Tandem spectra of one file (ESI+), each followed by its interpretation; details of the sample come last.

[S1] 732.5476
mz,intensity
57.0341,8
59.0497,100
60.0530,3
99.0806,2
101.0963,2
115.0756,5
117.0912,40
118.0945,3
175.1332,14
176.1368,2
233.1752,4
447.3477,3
Best structure, with high confidence: PPG (12), CC(O)COC(C)COC(C)COC(C)COC(C)COC(C)COC(C)COC(C)COC(C)COC(C)COC(C)COC(C)CO (C36H74O13, [M+NH4]+). (p = 0.95). tR 5.1 min.
Chance of each structure for C36H74O13 [M+NH4]+: PPG (12), CC(O)COC(C)COC(C)COC(C)COC(C)COC(C)COC(C)COC(C)COC(C)COC(C)COC(C)COC(C)CO 0.95; not listed 0.05
Annotated peaks: 57.0341 = C3H5O+; 59.0497 = C3H7O+; 115.0756 = C6H11O2+; 117.0912 = C6H13O2+; 175.1332 = C9H19O3+; 233.1752 = C12H25O4+

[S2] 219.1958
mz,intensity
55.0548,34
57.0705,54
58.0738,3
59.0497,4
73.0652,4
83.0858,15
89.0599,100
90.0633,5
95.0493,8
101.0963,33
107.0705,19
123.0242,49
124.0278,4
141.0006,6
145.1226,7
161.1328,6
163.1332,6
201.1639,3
Ion formula C12H27O3+; adduct and structure open. (p = 1.00). tR 5.1 min.
Annotated peaks: 55.0548 = C4H7+; 57.0705 = C4H9+; 73.0652 = C4H9O+; 83.0858 = C6H11+; 101.0963 = C6H13O+; 107.0705 = C4H11O3+; 145.1226 = C8H17O2+; 163.1332 = C8H19O3+

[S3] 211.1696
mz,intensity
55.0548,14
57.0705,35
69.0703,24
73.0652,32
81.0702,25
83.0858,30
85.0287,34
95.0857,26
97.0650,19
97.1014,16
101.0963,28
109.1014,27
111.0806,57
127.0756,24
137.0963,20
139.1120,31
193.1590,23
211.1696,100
Ion formula C13H23O2+; adduct and structure open. (p = 1.00). tR 5.1 min.
Annotated peaks: 55.0548 = C4H7+; 57.0705 = C4H9+; 69.0703 = C5H9+; 73.0652 = C4H9O+; 81.0702 = C6H9+; 83.0858 = C6H11+; 85.0287 = C4H5O2+; 95.0857 = C7H11+; 97.0650 = C6H9O+; 97.1014 = C7H13+; 101.0963 = C6H13O+; 109.1014 = C8H13+; 111.0806 = C7H11O+; 127.0756 = C7H11O2+; 137.0963 = C9H13O+; 139.1120 = C9H15O+; 193.1590 = C13H21O+; 211.1696 = precursor

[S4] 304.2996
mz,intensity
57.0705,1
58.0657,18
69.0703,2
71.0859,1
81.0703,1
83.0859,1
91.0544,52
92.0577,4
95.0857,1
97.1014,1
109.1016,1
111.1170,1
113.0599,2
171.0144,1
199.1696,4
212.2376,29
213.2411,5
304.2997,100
[M]+ of C21H38N: Benzododecinium, CCCCCCCCCCCC[N+](C)(C)Cc1ccccc1, or an isomer much like it. (p = 0.94). tR 5.1 min.
Chance of each structure for C21H38N [M]+: Benzododecinium, CCCCCCCCCCCC[N+](C)(C)Cc1ccccc1 0.94; not listed 0.06
Annotated peaks: 58.0657 = C3H8N+; 91.0544 = C7H7+; 212.2376 = C14H30N+; 304.2997 = precursor

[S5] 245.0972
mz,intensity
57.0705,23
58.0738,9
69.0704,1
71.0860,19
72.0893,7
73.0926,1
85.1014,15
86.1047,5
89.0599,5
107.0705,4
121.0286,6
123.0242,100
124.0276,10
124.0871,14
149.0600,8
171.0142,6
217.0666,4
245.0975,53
C15H14FO2+; most likely C15H13FO2 as [M+H]+. No structure assigned. (p = 0.98). tR 5.2 min.
Annotated peaks: 57.0705 = C4H9+; 121.0286 = C7H5O2+; 123.0242 = C7H4FO+; 149.0600 = C9H9O2+; 217.0666 = C13H10FO2+; 245.0975 = precursor

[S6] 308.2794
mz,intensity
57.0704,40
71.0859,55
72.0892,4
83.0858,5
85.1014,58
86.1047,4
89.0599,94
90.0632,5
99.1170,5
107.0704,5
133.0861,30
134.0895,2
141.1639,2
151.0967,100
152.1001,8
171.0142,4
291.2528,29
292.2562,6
C16H38NO4+; most likely C16H34O4 as [M+NH4]+. No structure assigned. Class: Organooxygen compounds. (p = 0.97). tR 5.2 min.
Chance of each structure for C16H34O4 [M+NH4]+: 2-[2-(2-decoxyethoxy)ethoxy]ethanol, CCCCCCCCCCOCCOCCOCCO 0.49; 2-[2-[2-(8-methylnonoxy)ethoxy]ethoxy]ethanol, CC(C)CCCCCCCOCCOCCOCCO 0.14; 2-[2-[2-(3-methylnonoxy)ethoxy]ethoxy]ethanol, CCCCCCC(C)CCOCCOCCOCCO 0.06; 2-[2-[2-(7-methylnonoxy)ethoxy]ethoxy]ethanol, CCC(C)CCCCCCOCCOCCOCCO 0.04; not listed 0.27
Annotated peaks: 57.0704 = C4H9+; 71.0859 = C5H11+; 83.0858 = C6H11+; 85.1014 = C6H13+; 99.1170 = C7H15+; 107.0704 = C4H11O3+; 151.0967 = C6H15O4+; 291.2528 = C16H35O4+

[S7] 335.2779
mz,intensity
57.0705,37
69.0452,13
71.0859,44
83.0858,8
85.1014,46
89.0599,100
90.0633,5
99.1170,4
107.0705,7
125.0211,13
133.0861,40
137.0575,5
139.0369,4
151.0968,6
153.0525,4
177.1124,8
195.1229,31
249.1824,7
Ion formula C18H39O5+; adduct and structure open. (p = 1.00). tR 5.2 min.
Annotated peaks: 57.0705 = C4H9+; 71.0859 = C5H11+; 83.0858 = C6H11+; 85.1014 = C6H13+; 107.0705 = C4H11O3+; 151.0968 = C6H15O4+; 195.1229 = C8H19O5+

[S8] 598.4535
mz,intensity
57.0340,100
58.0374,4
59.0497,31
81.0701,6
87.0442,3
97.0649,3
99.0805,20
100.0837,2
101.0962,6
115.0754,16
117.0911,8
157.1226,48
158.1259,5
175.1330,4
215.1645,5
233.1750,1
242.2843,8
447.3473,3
C30H64NO10+; most likely C30H60O10 as [M+NH4]+. No structure assigned. (p = 0.95). tR 5.2 min.
Chance of each structure for C30H60O10 [M+NH4]+: C=CCOCC(C)OCC(C)OCC(C)OCC(C)OCC(C)OCC(C)OCC(C)OCC(C)OCC(C)O (in silico) 0.18; C=CCOC(C)COC(C)COC(C)COC(C)COC(C)COC(C)COC(C)COC(C)COC(C)CO (in silico) 0.05; not listed 0.77
Annotated peaks: 57.0340 = C3H5O+; 59.0497 = C3H7O+; 81.0701 = C6H9+; 99.0805 = C6H11O+; 101.0962 = C6H13O+; 115.0754 = C6H11O2+; 117.0911 = C6H13O2+; 157.1226 = C9H17O2+; 215.1645 = C12H23O3+; 242.2843 = C16H36N+

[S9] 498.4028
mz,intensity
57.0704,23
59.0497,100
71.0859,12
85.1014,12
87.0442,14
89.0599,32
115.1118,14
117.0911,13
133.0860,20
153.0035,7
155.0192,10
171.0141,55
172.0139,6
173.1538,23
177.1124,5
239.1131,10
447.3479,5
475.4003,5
C25H56NO8+; most likely C25H52O8 as [M+NH4]+. No structure assigned. (p = 0.93). tR 5.3 min.
Chance of each structure for C25H52O8 [M+NH4]+: CCCCOCC(C)OCC(C)OCC(C)OCC(C)OCC(C)OCC(C)OCC(C)O 0.36; CCCCOC(C)COC(C)COC(C)COC(C)COC(C)COC(C)COC(C)CO 0.07; CCC(C)OCC(C)OCC(C)OCC(C)OCC(C)OCC(C)OCC(C)OCC(C)O 0.05; CC(C)COC(C)COC(C)COC(C)COC(C)COC(C)COC(C)COC(C)CO 0.04; not listed 0.48
Annotated peaks: 57.0704 = C4H9+; 59.0497 = C3H7O+; 71.0859 = C5H11+; 85.1014 = C6H13+; 87.0442 = C4H7O2+; 89.0599 = C4H9O2+; 115.1118 = C7H15O+; 117.0911 = C6H13O2+; 133.0860 = C6H13O3+; 153.0035 = C3H5O7+; 155.0192 = C3H7O7+; 171.0141 = C3H7O8+; 173.1538 = C10H21O2+; 177.1124 = C8H17O4+; 239.1131 = C9H19O7+

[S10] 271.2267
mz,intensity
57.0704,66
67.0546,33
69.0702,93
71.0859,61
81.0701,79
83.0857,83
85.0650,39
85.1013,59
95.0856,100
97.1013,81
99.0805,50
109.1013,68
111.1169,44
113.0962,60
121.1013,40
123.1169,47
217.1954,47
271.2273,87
Ion formula C16H31O3+; adduct and structure open. (p = 1.00). tR 5.3 min.
Annotated peaks: 57.0704 = C4H9+; 67.0546 = C5H7+; 69.0702 = C5H9+; 71.0859 = C5H11+; 81.0701 = C6H9+; 83.0857 = C6H11+; 85.0650 = C5H9O+; 85.1013 = C6H13+; 95.0856 = C7H11+; 97.1013 = C7H13+; 99.0805 = C6H11O+; 109.1013 = C8H13+; 111.1169 = C8H15+; 113.0962 = C7H13O+; 121.1013 = C9H13+; 123.1169 = C9H15+; 217.1954 = C16H25+; 271.2273 = precursor

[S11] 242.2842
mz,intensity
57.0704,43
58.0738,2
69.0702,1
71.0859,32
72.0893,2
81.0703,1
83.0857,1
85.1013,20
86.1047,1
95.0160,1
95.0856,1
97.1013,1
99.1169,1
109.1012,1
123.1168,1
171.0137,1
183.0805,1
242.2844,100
Ion formula C16H36N+; adduct and structure open. Class: Organonitrogen compounds. (p = 1.00). tR 5.3 min.
Annotated peaks: 57.0704 = C4H9+; 71.0859 = C5H11+; 85.1013 = C6H13+; 242.2844 = precursor

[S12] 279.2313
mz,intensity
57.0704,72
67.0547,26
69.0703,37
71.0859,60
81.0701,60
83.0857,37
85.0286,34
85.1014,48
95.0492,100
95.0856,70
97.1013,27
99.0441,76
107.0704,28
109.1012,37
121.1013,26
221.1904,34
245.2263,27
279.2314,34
Ion formula C18H31O2+; adduct and structure open. (p = 0.99). tR 5.3 min.
Annotated peaks: 57.0704 = C4H9+; 67.0547 = C5H7+; 69.0703 = C5H9+; 71.0859 = C5H11+; 81.0701 = C6H9+; 83.0857 = C6H11+; 85.0286 = C4H5O2+; 85.1014 = C6H13+; 95.0492 = C6H7O+; 95.0856 = C7H11+; 97.1013 = C7H13+; 99.0441 = C5H7O2+; 109.1012 = C8H13+; 121.1013 = C9H13+; 221.1904 = C15H25O+; 279.2314 = precursor

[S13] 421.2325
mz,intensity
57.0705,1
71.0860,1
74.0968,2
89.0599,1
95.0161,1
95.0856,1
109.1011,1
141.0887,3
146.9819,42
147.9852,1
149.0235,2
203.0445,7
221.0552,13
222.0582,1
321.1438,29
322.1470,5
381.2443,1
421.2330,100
C18H39NaO7P+; most likely C18H39O7P as [M+Na]+. No structure assigned. Class: Organic phosphoric acids and derivatives. (p = 0.98). tR 5.3 min.
Chance of each structure for C18H39O7P [M+Na]+: Tri(butoxyethyl)phosphate, CCCCOCCOP(=O)(OCCOCCCC)OCCOCCCC 0.17; not listed 0.83
Annotated peaks: 141.0887 = C6H14NaO2+; 146.9819 = C2H5NaO4P+; 203.0445 = C6H13NaO4P+; 221.0552 = C6H15NaO5P+; 321.1438 = C12H27NaO6P+; 421.2330 = precursor

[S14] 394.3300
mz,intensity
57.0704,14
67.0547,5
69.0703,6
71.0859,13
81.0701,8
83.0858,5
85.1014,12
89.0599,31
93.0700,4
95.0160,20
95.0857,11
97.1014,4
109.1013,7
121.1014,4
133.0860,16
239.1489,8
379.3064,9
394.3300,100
Ion formula C22H45NNaO3+; adduct and structure open. This ion alone may not settle the call. (p = 0.91). tR 5.3 min.
Annotated peaks: 57.0704 = C4H9+; 67.0547 = C5H7+; 69.0703 = C5H9+; 71.0859 = C5H11+; 81.0701 = C6H9+; 83.0858 = C6H11+; 85.1014 = C6H13+; 93.0700 = C7H9+; 95.0857 = C7H11+; 97.1014 = C7H13+; 109.1013 = C8H13+; 121.1014 = C9H13+; 394.3300 = precursor

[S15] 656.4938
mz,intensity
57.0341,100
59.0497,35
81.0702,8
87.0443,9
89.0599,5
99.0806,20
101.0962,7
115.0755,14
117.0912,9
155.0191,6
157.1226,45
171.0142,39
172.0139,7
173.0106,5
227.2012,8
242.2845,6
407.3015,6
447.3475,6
C33H70NO11+; most likely C33H66O11 as [M+NH4]+. No structure assigned. (p = 0.91). tR 5.4 min.
Chance of each structure for C33H66O11 [M+NH4]+: C=CCOCC(C)OCC(C)OCC(C)OCC(C)OCC(C)OCC(C)OCC(C)OCC(C)OCC(C)OCC(C)O (in silico) 0.10; C=CCOC(C)COC(C)COC(C)COC(C)COC(C)COC(C)COC(C)COC(C)COC(C)COC(C)CO (in silico) 0.08; CCC(C)(C)C(=O)OCC(C)OCC(C)OCC(C)OCC(C)OCC(C)OCC(C)OCC(C)OCC(C)OCC(C)O 0.03; C=CCOCCCOCCCOCCCOCCCOCCCOCCCOCCCOCCCOCCCOCC(C)O 0.03; not listed 0.76
Annotated peaks: 57.0341 = C3H5O+; 59.0497 = C3H7O+; 81.0702 = C6H9+; 87.0443 = C4H7O2+; 89.0599 = C4H9O2+; 99.0806 = C6H11O+; 101.0962 = C6H13O+; 115.0755 = C6H11O2+; 117.0912 = C6H13O2+; 155.0191 = C3H7O7+; 157.1226 = C9H17O2+; 171.0142 = C3H7O8+; 227.2012 = C14H27O2+; 242.2845 = C16H36N+; 407.3015 = C21H43O7+

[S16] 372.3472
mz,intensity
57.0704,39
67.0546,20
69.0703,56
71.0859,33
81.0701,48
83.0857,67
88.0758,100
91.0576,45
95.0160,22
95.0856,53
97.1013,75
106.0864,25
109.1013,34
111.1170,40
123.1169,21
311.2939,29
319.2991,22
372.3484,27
Ion formula C22H46NO3+; adduct and structure open. (p = 0.99). tR 5.4 min.
Annotated peaks: 57.0704 = C4H9+; 67.0546 = C5H7+; 69.0703 = C5H9+; 71.0859 = C5H11+; 81.0701 = C6H9+; 83.0857 = C6H11+; 95.0856 = C7H11+; 97.1013 = C7H13+; 109.1013 = C8H13+; 111.1170 = C8H15+; 123.1169 = C9H15+; 311.2939 = C20H39O2+; 319.2991 = C22H39O+; 372.3484 = precursor

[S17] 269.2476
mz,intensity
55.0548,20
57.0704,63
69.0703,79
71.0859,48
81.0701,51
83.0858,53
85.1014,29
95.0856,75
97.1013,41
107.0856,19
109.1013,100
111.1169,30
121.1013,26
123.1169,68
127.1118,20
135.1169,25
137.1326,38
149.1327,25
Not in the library, but it fragments like FA 18:1 offset by -14.0157 = -CH2. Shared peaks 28, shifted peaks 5. That gives C17H32O2 ([M+H]+). Reads as one CH2 fewer (demethylated form or lower homolog). Treat the relationship as a lead only. tR 5.4 min.
Annotated peaks: 55.0548 = C4H7+; 57.0704 = C4H9+; 69.0703 = C5H9+; 71.0859 = C5H11+; 81.0701 = C6H9+; 83.0858 = C6H11+; 85.1014 = C6H13+; 95.0856 = C7H11+; 97.1013 = C7H13+; 107.0856 = C8H11+; 109.1013 = C8H13+; 111.1169 = C8H15+; 121.1013 = C9H13+; 123.1169 = C9H15+; 127.1118 = C8H15O+; 135.1169 = C10H15+; 137.1326 = C10H17+

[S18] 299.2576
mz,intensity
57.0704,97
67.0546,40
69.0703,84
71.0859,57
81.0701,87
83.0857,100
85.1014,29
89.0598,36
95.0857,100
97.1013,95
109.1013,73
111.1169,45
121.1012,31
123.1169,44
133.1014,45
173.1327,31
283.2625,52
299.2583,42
Ion formula C18H35O3+; adduct and structure open. (p = 1.00). tR 5.5 min.
Annotated peaks: 57.0704 = C4H9+; 67.0546 = C5H7+; 69.0703 = C5H9+; 71.0859 = C5H11+; 81.0701 = C6H9+; 83.0857 = C6H11+; 85.1014 = C6H13+; 95.0857 = C7H11+; 97.1013 = C7H13+; 109.1013 = C8H13+; 111.1169 = C8H15+; 121.1012 = C9H13+; 123.1169 = C9H15+; 133.1014 = C10H13+; 299.2583 = precursor

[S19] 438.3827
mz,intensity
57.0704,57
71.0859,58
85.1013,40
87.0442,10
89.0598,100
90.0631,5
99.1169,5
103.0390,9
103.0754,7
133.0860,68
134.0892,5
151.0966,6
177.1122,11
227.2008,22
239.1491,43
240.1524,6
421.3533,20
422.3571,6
C23H52NO6+; most likely C23H48O6 as [M+NH4]+. No structure assigned. (p = 0.94). tR 5.5 min.
Chance of each structure for C23H48O6 [M+NH4]+: 2-[2-[2-[2-(2-tridecoxyethoxy)ethoxy]ethoxy]ethoxy]ethanol, CCCCCCCCCCCCCOCCOCCOCCOCCOCCO 0.49; not listed 0.51
Annotated peaks: 57.0704 = C4H9+; 71.0859 = C5H11+; 85.1013 = C6H13+; 87.0442 = C4H7O2+; 99.1169 = C7H15+; 103.0390 = C4H7O3+; 103.0754 = C5H11O2+; 151.0966 = C6H15O4+; 227.2008 = C14H27O2+; 239.1491 = C10H23O6+; 421.3533 = C23H49O6+

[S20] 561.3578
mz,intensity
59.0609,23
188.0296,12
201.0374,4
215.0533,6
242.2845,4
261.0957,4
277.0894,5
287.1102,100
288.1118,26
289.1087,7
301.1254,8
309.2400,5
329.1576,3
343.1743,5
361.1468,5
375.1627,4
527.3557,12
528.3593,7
Unknown. tR 5.5 min.

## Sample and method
MS platform: Q Exactive
Preparation in this study: Thermo Vanquish UHPLC coupled to Q Exactive, data-dependent acquisition, positive ionisation mode.
Method: Q Exactive, Vanquish, DDA, positive mode
Dataset: cyclic peptide 94NPD2 - positive mode
